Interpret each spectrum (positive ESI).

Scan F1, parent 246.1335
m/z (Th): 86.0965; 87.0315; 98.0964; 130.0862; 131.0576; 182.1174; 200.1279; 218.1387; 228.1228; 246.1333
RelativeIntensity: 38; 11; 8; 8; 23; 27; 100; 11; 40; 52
ion: C5H12N+; -; C6H12N+; C6H12NO2+; -; C10H16NO2+ (CH2O2 + H2O lost); C10H18NO3+ (CH2O2 lost); C10H20NO4+ (CO lost); C11H18NO4+ (H2O lost); C11H20NO5+ precursor
Result: Ion formula C11H20NO5+; adduct and structure open. Likely class: Carboxylic acids and derivatives. tR 0.4 min.

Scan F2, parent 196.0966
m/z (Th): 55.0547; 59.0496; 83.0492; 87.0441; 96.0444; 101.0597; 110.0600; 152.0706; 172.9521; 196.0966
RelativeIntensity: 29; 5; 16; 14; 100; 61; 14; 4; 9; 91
ion: C4H7+; C3H7O+; C5H7O+; C4H7O2+; C5H6NO+; C5H9O2+ (C5H5NO lost); C6H8NO+ (C4H6O2 lost); C8H10NO2+ (C2H4O lost); -; C10H14NO3+ precursor
Result: Ion formula C10H14NO3+; adduct and structure open. tR 0.4 min.

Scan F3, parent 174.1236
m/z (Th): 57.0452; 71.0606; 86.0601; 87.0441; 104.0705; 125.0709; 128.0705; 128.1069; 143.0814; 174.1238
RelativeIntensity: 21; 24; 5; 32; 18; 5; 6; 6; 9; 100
ion: C2H5N2+; C3H7N2+; C4H8NO+ (C3H8N2O lost); C4H7O2+ (C3H9N3 lost); C4H10NO2+ (C3H6N2 lost); C6H9N2O+ (CH7NO lost); C6H10NO2+ (CH6N2 lost); -; C6H11N2O2+ (CH5N lost); C7H16N3O2+ precursor
Result: Ion C7H16N3O2+, likely [M+H]+ of C7H15N3O2; structure open. Likely class: Carboxylic acids and derivatives. tR 0.4 min.
Possible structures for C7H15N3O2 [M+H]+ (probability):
  CN=C(NC)NCCCC(=O)O (in silico) 0.21
  not listed 0.79

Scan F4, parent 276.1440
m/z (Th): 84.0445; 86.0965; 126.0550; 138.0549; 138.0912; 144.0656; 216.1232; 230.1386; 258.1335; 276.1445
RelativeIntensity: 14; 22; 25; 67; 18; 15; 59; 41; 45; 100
ion: C4H6NO+; C5H12N+; C6H8NO2+; C7H8NO2+; C8H12NO+; C6H10NO3+; C10H18NO4+ (C2H4O2 lost); C11H20NO4+ (CH2O2 lost); C12H20NO5+ (H2O lost); C12H22NO6+ precursor
Result: Ion formula C12H22NO6+; adduct and structure open. Likely class: Carboxylic acids and derivatives. tR 0.4 min.
Possible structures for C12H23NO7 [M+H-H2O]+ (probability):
  CC(C)CC(NC(C=O)C(O)C(O)C(O)CO)C(=O)O 0.25
  CC(C)CC(NCC(=O)C(O)C(O)C(O)CO)C(=O)O 0.06
  not listed 0.69

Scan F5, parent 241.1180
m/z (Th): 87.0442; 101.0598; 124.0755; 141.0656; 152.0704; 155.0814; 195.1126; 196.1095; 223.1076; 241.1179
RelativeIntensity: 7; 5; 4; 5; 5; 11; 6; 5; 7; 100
ion: C4H7O2+; C5H9O2+; C7H10NO+; C6H9N2O2+; C8H10NO2+ (C3H7NO2 lost); C7H11N2O2+ (C4H6O2 lost); C10H15N2O2+ (CH2O2 lost); -; C11H15N2O3+ (H2O lost); C11H17N2O4+ precursor
Result: Ion formula C11H17N2O4+; adduct and structure open. tR 0.4 min.

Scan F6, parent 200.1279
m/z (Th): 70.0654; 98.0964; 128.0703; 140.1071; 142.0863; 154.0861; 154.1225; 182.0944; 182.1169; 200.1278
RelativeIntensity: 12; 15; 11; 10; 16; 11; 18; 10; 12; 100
ion: C4H8N+; C6H12N+; C6H10NO2+ (C4H8O lost); C8H14NO+ (C2H4O2 lost); C7H12NO2+ (C3H6O lost); C8H12NO2+ (C2H6O lost); C9H16NO+ (CH2O2 lost); C10H14O3+•; C10H16NO2+ (H2O lost); C10H18NO3+ precursor
Result: Ion formula C10H18NO3+; adduct and structure open. tR 0.4 min.

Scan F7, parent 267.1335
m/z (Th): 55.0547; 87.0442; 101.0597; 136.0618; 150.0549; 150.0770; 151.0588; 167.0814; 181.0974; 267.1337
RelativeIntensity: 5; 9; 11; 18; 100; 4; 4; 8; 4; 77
ion: C4H7+; C4H7O2+; C5H9O2+; -; C8H8NO2+; -; -; C8H11N2O2+; C9H13N2O2+ (C4H6O2 lost); C13H19N2O4+ precursor
Result: Ion formula C13H19N2O4+; adduct and structure open. This ion alone may not settle the call. tR 0.4 min.

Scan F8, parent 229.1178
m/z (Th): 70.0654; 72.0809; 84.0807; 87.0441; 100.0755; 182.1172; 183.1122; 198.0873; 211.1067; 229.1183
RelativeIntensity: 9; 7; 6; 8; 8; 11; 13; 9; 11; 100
ion: C4H8N+; C4H10N+; C5H10N+; C4H7O2+; C5H10NO+; -; C9H15N2O2+ (CH2O2 lost); -; C10H15N2O3+ (H2O lost); C10H17N2O4+ precursor
Result: Ion formula C10H17N2O4+; adduct and structure open. Likely class: Carboxylic acids and derivatives. tR 0.4 min.

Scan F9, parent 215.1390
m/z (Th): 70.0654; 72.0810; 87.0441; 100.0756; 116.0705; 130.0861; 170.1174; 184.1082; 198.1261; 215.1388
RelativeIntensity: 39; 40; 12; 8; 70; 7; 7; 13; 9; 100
ion: C4H8N+; C4H10N+; C4H7O2+; C5H10NO+; C5H10NO2+ (C5H9NO lost); C6H12NO2+ (C4H7NO lost); C9H16NO2+ (CH3NO lost); -; -; C10H19N2O3+ precursor
Result: Ion C10H19N2O3+, likely [M+H]+ of C10H18N2O3; structure open. Likely class: Carboxylic acids and derivatives. tR 0.4 min.

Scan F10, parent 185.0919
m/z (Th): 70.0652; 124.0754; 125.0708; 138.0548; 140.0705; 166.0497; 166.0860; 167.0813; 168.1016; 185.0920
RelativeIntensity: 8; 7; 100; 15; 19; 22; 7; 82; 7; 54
ion: C4H8N+; C7H10NO+ (CH3NO2 lost); C6H9N2O+ (C2H4O2 lost); C7H8NO2+ (CH5NO lost); C7H10NO2+ (CH3NO lost); -; -; C8H11N2O2+ (H2O lost); -; C8H13N2O3+ precursor
Result: Ion formula C8H13N2O3+; adduct and structure open. tR 0.4 min.

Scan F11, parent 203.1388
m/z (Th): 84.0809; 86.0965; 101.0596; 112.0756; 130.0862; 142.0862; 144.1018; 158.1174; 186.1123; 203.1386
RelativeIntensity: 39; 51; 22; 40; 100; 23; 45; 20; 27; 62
ion: C5H10N+; C5H12N+; C5H9O2+; C6H10NO+ (C3H9NO2 lost); C6H12NO2+ (C3H7NO lost); C7H12NO2+ (C2H7NO lost); C7H14NO2+ (C2H5NO lost); C8H16NO2+ (CH3NO lost); C9H16NO3+ (NH3 lost); C9H19N2O3+ precursor
Result: Ion formula C9H19N2O3+; adduct and structure open. tR 0.4 min.

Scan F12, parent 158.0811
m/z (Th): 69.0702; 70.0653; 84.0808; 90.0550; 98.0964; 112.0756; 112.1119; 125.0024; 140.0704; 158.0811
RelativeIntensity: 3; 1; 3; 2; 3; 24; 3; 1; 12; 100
ion: C5H9+ (C2H3NO3 lost); C4H8N+ (C3H4O3 lost); C5H10N+ (C2H2O3 lost); C3H8NO2+ (C4H4O lost); -; C6H10NO+ (CH2O2 lost); -; -; C7H10NO2+ (H2O lost); C7H12NO3+ precursor
Result: Ion formula C7H12NO3+; adduct and structure open. tR 0.4 min.

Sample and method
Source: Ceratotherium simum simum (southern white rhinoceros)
Acquired on: Q Exactive
Preparation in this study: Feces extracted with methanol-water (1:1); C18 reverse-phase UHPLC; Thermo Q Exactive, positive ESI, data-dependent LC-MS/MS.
This injection: extract: methanol-water (1:1); health: healthy; method: C18 reverse phase, positive ESI, Q Exactive; setting: zoo; sex: female; latitude and longitude as deposited: 32.88 N, 117.23 W; material: feces
Data set: SD Zoo - Rhino fecal samples 2019
